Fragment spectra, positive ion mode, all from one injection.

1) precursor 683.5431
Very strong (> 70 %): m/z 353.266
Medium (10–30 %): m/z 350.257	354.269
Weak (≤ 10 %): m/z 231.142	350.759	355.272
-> The ion is C38H76NaO8+. (p = 0.99). Retention time: 8.0 min.

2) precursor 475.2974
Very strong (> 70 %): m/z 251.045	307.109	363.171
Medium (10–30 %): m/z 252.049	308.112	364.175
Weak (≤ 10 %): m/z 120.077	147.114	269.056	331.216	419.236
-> C28H44O4P+; most likely C28H43O4P as [M+H]+. No structure assigned. Likely class: Organic phosphoric acids and derivatives. (p = 0.90). Retention time: 8.0 min.
Peaks:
- 419.236 = C24H36O4P+ loss of C4H8
- 363.171 = C20H28O4P+
- 307.109 = C16H20O4P+
- 147.114 = C11H15+
Structure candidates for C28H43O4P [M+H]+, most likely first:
- bis(2,4-ditert-butylphenyl) hydrogen phosphate, CC(C)(C)c1ccc(OP(=O)(O)Oc2ccc(C(C)(C)C)cc2C(C)(C)C)c(C(C)(C)C)c1 0.30
- bis(2,6-ditert-butylphenyl) hydrogen phosphate, CC(C)(C)c1cccc(C(C)(C)C)c1OP(=O)(O)Oc1c(C(C)(C)C)cccc1C(C)(C)C 0.07
- CC(C)(C)CC(C)(C)c1ccc(OP(=O)(O)Oc2ccc(C(C)(C)CC(C)(C)C)cc2)cc1 0.04
- bis(3,5-ditert-butylphenyl) hydrogen phosphate, CC(C)(C)c1cc(OP(=O)(O)Oc2cc(C(C)(C)C)cc(C(C)(C)C)c2)cc(C(C)(C)C)c1 0.03
- not listed 0.56

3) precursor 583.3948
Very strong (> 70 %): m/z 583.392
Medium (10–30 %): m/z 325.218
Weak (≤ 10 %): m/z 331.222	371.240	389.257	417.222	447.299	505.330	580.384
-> No annotation. Retention time: 8.2 min.

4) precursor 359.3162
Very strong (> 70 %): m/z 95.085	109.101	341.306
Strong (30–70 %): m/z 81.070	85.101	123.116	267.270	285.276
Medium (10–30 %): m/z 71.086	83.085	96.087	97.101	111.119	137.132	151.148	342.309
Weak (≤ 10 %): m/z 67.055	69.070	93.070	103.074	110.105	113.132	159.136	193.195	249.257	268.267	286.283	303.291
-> [M+H]+ of C21H42O4. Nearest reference: MG 18:0; the fit is partial. Belongs to monoacylglycerol. Retention time: 8.6 min.
Peaks:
- 341.306 = C21H41O3+ loss of H2O
- 285.276 = C18H37O2+ loss of C3H6O2
- 249.257 = C18H33+
- 151.148 = C11H19+
- 137.132 = C10H17+
- 123.116 = C9H15+
- 109.101 = C8H13+
- 103.074 = C5H11O2+
- 97.101 = C7H13+
- 95.085 = C7H11+
- 85.101 = C6H13+
- 83.085 = C6H11+
- 81.070 = C6H9+
- 71.086 = C5H11+
- 69.070 = C5H9+
- 67.055 = C5H7+

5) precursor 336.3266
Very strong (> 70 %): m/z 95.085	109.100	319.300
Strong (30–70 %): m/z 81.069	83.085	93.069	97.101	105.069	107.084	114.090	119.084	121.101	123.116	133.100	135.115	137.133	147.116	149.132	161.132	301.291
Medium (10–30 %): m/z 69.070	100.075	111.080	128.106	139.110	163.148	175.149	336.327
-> C22H42NO+; most likely C22H41NO as [M+H]+. No structure assigned. (p = 0.94). Retention time: 8.7 min.
Peaks:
- 336.327 = C22H42NO+ (precursor)
- 319.300 = C22H39O+ loss of NH3
- 163.148 = C12H19+
- 161.132 = C12H17+
- 149.132 = C11H17+
- 147.116 = C11H15+
- 139.110 = C9H15O+
- 137.133 = C10H17+
- 135.115 = C10H15+
- 133.100 = C10H13+
- 128.106 = C7H14NO+
- 123.116 = C9H15+
- 121.101 = C9H13+
- 119.084 = C9H11+
- 114.090 = C6H12NO+
- 111.080 = C7H11O+
- 109.100 = C8H13+
- 107.084 = C8H11+
- 105.069 = C8H9+
- 100.075 = C5H10NO+
- 97.101 = C7H13+
- 95.085 = C7H11+
- 93.069 = C7H9+
- 83.085 = C6H11+
- 81.069 = C6H9+
- 69.070 = C5H9+

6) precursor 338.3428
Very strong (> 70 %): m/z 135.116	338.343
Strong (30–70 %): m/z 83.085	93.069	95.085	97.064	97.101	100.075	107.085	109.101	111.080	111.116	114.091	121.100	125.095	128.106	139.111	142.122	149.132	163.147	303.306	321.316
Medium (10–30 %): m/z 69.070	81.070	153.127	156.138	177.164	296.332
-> The ion is C22H44NO+. Likely class: Fatty Acyls. (p = 1.00). Retention time: 9.2 min.
Peaks:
- 338.343 = C22H44NO+ (precursor)
- 321.316 = C22H41O+ loss of NH3
- 296.332 = C20H42N+ loss of C2H2O
- 177.164 = C13H21+
- 163.147 = C12H19+
- 156.138 = C9H18NO+
- 153.127 = C10H17O+
- 149.132 = C11H17+
- 142.122 = C8H16NO+
- 139.111 = C9H15O+
- 135.116 = C10H15+
- 128.106 = C7H14NO+
- 125.095 = C8H13O+
- 121.100 = C9H13+
- 114.091 = C6H12NO+
- 111.116 = C8H15+
- 111.080 = C7H11O+
- 109.101 = C8H13+
- 107.085 = C8H11+
- 100.075 = C5H10NO+
- 97.101 = C7H13+
- 97.064 = C6H9O+
- 95.085 = C7H11+
- 93.069 = C7H9+
- 83.085 = C6H11+
- 81.070 = C6H9+
- 69.070 = C5H9+

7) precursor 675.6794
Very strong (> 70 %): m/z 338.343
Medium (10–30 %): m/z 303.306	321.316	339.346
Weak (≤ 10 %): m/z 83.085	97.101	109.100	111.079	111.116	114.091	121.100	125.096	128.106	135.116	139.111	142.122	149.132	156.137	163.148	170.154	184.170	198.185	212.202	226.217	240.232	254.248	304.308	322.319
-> The ion is C44H87N2O2+. Likely class: Fatty Acyls. (p = 0.99). Retention time: 9.2 min.
Peaks:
- 338.343 = C22H44NO+
- 321.316 = C22H41O+
- 303.306 = C22H39+
- 149.132 = C11H17+
- 142.122 = C8H16NO+
- 135.116 = C10H15+
- 128.106 = C7H14NO+
- 114.091 = C6H12NO+
- 111.116 = C8H15+
- 97.101 = C7H13+

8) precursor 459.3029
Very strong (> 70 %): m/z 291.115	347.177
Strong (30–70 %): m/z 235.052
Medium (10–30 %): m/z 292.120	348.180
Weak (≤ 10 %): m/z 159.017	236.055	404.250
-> C28H44O3P+; most likely C28H43O3P as [M+H]+. No structure assigned. Likely class: Benzene and substituted derivatives. (p = 0.91). Retention time: 9.4 min.
Peaks:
- 347.177 = C20H28O3P+
- 291.115 = C16H20O3P+
Structure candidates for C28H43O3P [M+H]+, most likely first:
- bis(2,4-ditert-butylphenyl) hydrogen phosphite, CC(C)(C)c1ccc(OP(O)Oc2ccc(C(C)(C)C)cc2C(C)(C)C)c(C(C)(C)C)c1 0.49
- bis(3,5-ditert-butylphenyl) hydrogen phosphite, CC(C)(C)c1cc(OP(O)Oc2cc(C(C)(C)C)cc(C(C)(C)C)c2)cc(C(C)(C)C)c1 0.03
- bis(3,4-ditert-butylphenyl) hydrogen phosphite, CC(C)(C)c1ccc(OP(O)Oc2ccc(C(C)(C)C)c(C(C)(C)C)c2)cc1C(C)(C)C 0.03
- not listed 0.45

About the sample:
Organism or sample type: Mus musculus
Acquired on: impact
Preparation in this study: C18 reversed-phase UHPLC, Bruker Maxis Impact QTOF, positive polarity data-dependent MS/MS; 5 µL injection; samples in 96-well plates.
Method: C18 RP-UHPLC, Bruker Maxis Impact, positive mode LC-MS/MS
